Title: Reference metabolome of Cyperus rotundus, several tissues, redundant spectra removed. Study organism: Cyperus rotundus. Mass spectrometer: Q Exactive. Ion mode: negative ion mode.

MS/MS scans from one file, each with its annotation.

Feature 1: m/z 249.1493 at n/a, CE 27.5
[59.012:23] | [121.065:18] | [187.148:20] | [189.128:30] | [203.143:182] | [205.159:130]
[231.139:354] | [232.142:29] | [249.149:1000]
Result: The ion is C15H21O3-. (p = 1.00)

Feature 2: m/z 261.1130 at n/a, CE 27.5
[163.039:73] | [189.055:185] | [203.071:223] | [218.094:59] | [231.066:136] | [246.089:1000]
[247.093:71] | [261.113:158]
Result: C15H17O4-; most likely C15H18O4 as [M-H]-. No structure assigned. (p = 0.90)

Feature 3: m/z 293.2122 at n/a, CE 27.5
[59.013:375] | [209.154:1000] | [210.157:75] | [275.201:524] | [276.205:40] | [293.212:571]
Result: The ion is C18H29O3-. (p = 1.00)

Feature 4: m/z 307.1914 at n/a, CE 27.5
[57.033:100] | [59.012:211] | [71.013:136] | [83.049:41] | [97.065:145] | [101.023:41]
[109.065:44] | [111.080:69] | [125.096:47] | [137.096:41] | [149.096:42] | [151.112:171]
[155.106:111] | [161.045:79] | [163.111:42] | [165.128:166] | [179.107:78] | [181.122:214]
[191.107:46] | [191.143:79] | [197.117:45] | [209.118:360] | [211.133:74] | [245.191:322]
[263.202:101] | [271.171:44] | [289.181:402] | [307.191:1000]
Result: The ion is C18H27O4-. (p = 1.00)

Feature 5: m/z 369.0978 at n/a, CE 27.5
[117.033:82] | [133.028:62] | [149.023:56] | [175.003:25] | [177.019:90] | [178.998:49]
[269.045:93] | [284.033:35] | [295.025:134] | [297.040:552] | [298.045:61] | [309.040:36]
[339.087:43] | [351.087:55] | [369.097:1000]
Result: The ion is C20H17O7-. (p = 1.00)

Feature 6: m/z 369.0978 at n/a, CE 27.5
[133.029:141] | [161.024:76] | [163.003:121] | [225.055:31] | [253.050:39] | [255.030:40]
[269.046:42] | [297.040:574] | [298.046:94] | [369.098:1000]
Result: The ion is C20H17O7-. (p = 1.00)

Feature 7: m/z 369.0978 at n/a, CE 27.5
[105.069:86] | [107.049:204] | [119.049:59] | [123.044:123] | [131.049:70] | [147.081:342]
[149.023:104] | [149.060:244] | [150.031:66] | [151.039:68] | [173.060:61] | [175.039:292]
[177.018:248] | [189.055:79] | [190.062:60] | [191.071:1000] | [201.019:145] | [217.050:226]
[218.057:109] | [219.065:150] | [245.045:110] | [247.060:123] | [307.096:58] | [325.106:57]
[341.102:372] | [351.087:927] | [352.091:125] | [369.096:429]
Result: The ion is C20H17O7-. (p = 0.99)

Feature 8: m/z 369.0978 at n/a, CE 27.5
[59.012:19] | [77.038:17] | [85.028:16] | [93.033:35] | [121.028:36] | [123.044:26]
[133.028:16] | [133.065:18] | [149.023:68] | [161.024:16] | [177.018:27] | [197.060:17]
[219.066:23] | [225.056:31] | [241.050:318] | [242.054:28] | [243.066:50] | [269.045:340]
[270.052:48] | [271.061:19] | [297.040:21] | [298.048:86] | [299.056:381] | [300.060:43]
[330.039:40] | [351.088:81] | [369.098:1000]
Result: The ion is C20H17O7-. (p = 1.00)

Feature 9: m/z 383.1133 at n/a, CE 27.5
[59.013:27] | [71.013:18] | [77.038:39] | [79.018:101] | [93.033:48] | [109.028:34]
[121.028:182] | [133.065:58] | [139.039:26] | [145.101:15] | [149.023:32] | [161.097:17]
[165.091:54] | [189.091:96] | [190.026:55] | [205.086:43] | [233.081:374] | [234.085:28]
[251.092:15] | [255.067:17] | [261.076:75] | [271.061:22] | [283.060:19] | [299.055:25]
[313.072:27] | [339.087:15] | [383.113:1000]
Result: The ion is C21H19O7-. (p = 0.99)

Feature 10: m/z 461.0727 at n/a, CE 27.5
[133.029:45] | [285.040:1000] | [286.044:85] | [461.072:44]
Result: Luteolin 7-glucuronide, C21H18O12, [M-H]-, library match (level 2). SMILES O=C(O)C1OC(Oc2cc(O)c3c(=O)cc(-c4ccc(O)c(O)c4)oc3c2)C(O)C(O)C1O Ambiguous: Luteolin 3'-o-glucuronide (O=C(O)C1OC(Oc2cc(-c3cc(=O)c4c(O)cc(O)cc4o3)ccc2O)C(O)C(O)C1O) fits too. Belongs to Flavonoids.

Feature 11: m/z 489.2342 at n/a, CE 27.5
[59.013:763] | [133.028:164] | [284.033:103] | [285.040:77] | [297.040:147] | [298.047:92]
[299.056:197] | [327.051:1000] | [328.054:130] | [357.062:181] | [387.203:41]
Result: No annotation.

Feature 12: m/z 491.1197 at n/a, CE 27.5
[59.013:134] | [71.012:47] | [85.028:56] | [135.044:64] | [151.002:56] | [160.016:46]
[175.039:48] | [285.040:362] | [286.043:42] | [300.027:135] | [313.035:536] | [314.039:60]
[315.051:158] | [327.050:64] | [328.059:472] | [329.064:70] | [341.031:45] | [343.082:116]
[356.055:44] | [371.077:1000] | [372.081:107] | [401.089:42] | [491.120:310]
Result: C23H23O12-; most likely C23H24O12 as [M-H]-. No structure assigned. (p = 0.98)

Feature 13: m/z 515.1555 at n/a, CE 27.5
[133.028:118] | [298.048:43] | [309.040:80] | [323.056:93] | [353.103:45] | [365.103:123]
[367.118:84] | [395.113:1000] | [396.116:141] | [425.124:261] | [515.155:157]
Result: C26H27O11-; most likely C26H28O11 as [M-H]-. No structure assigned. (p = 0.99)

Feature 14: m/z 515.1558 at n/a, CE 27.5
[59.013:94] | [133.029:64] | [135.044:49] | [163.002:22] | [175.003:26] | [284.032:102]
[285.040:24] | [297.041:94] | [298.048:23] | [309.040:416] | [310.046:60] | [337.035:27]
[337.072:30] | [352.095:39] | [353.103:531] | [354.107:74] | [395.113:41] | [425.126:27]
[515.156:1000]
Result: C26H27O11-; most likely C26H28O11 as [M-H]-. No structure assigned. (p = 0.96)

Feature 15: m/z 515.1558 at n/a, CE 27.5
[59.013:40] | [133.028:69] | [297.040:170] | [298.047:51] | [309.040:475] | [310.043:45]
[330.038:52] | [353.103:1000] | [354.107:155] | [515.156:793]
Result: C26H27O11-; most likely C26H28O11 as [M-H]-. No structure assigned. (p = 0.98)

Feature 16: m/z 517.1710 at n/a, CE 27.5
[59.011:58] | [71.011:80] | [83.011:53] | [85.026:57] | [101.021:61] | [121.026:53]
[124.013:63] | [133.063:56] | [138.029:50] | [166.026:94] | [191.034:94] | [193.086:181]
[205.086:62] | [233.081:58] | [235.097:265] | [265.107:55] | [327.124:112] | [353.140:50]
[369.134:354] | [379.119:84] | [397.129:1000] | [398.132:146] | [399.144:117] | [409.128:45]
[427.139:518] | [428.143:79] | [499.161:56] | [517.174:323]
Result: C26H29O11-; most likely C26H30O11 as [M-H]-. No structure assigned. (p = 0.99)

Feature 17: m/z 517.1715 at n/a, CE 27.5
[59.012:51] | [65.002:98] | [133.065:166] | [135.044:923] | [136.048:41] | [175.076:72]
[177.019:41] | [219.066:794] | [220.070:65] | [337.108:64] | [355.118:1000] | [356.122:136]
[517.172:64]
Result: C26H29O11-; most likely C26H30O11 as [M-H]-. No structure assigned. Class: Flavonoids. (p = 0.98)

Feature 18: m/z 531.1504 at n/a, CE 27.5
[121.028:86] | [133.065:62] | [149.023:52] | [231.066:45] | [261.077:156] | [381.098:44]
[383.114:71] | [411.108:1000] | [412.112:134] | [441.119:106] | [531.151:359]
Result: C26H27O12-; most likely C26H28O12 as [M-H]-. No structure assigned. (p = 0.93)

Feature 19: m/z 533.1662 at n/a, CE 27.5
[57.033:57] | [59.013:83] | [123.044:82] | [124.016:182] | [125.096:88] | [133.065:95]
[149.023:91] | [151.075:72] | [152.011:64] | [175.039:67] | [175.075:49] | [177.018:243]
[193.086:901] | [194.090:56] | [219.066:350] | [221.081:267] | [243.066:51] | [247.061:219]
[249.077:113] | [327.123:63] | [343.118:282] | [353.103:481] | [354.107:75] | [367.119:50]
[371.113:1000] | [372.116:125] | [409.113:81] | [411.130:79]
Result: C26H29O12-; most likely C26H30O12 as [M-H]-. No structure assigned. Class: Flavonoids. (p = 0.99).
Chance of each structure for C26H30O12 [M-H]-: 0.11 CC(C)=CCc1c(OC2OC(CO)C(O)C(O)C2O)cc2c(c1O)C(=O)C(O)C(c1ccc(O)c(O)c1)O2; 0.05 CC(C)=CCc1c(OC2OC(CO)C(O)C(O)C2O)cc(O)c2c1OC(c1ccc(O)c(O)c1)C(O)C2=O (in silico); 0.84 other

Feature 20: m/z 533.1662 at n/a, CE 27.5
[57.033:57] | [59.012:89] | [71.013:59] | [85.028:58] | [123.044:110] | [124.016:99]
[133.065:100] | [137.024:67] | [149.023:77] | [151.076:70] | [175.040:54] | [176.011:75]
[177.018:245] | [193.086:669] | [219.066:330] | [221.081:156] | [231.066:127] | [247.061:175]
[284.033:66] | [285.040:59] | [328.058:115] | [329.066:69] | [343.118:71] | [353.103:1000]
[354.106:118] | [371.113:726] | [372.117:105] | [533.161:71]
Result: C26H29O12-; most likely C26H30O12 as [M-H]-. No structure assigned. Class: Flavonoids. (p = 0.99).
Chance of each structure for C26H30O12 [M-H]-: 0.11 CC(C)=CCc1c(OC2OC(CO)C(O)C(O)C2O)cc2c(c1O)C(=O)C(O)C(c1ccc(O)c(O)c1)O2; 0.05 CC(C)=CCc1c(OC2OC(CO)C(O)C(O)C2O)cc(O)c2c1OC(c1ccc(O)c(O)c1)C(O)C2=O (in silico); 0.84 other

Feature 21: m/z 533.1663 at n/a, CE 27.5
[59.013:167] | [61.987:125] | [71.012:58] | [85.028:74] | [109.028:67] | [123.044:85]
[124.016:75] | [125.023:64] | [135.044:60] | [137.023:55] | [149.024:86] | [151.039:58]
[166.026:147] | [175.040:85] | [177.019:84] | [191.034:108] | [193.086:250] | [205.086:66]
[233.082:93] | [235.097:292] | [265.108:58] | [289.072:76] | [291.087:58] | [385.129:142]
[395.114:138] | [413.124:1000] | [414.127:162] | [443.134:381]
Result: The ion is C26H29O12-. Class: Flavonoids. (p = 1.00)

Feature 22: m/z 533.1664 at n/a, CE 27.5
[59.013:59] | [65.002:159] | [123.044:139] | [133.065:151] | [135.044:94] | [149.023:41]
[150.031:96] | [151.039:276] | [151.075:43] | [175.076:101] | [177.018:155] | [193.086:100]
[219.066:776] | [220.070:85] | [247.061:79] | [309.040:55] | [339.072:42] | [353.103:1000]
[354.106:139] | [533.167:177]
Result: C26H29O12-; most likely C26H30O12 as [M-H]-. No structure assigned. Class: Flavonoids. (p = 0.92)
